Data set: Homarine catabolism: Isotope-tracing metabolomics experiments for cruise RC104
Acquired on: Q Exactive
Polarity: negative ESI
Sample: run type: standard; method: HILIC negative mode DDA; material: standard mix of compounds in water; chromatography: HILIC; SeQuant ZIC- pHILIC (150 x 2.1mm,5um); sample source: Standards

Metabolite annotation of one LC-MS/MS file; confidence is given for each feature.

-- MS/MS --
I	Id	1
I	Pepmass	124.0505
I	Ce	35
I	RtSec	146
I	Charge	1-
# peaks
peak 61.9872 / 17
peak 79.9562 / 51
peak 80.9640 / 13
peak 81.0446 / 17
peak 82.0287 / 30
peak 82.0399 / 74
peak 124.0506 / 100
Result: The ion is C5H6N3O-.
Fragment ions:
- m/z 124.0506 C5H6N3O- precursor
- m/z 82.0399 C3H4N3-
- m/z 82.0287 C4H4NO-
- m/z 81.0446 C4H5N2-

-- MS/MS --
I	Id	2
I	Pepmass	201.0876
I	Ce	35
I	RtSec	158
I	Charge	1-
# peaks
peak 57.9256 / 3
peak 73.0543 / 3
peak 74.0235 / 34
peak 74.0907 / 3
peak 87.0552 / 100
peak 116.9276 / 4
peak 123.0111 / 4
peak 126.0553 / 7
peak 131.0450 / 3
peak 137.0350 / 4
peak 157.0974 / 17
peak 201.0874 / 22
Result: Ion C8H13N2O4-, likely [M-H]- of C8H14N2O4; structure open. Class: Carboxylic acids and derivatives.
Fragment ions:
- m/z 201.0874 C8H13N2O4- precursor
- m/z 157.0974 C7H13N2O2-
- m/z 137.0350 C6H5N2O2-
- m/z 126.0553 C6H8NO2-
- m/z 87.0552 C3H7N2O-
- m/z 74.0235 C2H4NO2-
Ranked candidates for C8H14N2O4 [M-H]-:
- CC(C)C(=O)NCC(=O)NCC(=O)O 0.09
- 2-[[2-(butanoylamino)acetyl]amino]acetic acid, CCCC(=O)NCC(=O)NCC(=O)O (in silico) 0.07
- something else 0.84

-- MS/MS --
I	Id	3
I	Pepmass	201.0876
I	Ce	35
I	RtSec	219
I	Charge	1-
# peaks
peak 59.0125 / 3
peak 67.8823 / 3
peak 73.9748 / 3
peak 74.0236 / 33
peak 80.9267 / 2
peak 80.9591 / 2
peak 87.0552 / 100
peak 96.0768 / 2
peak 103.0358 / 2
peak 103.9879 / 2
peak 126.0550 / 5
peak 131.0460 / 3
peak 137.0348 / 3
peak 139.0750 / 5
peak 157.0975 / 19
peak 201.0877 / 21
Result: Ion C8H13N2O4-, likely [M-H]- of C8H14N2O4; structure open. Class: Carboxylic acids and derivatives.
Fragment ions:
- m/z 201.0877 C8H13N2O4- precursor
- m/z 157.0975 C7H13N2O2-
- m/z 126.0550 C6H8NO2-
- m/z 87.0552 C3H7N2O-
- m/z 74.0236 C2H4NO2-
Ranked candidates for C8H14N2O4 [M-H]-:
- CC(C)C(=O)NCC(=O)NCC(=O)O 0.09
- 2-[[2-(butanoylamino)acetyl]amino]acetic acid, CCCC(=O)NCC(=O)NCC(=O)O (in silico) 0.07
- something else 0.84
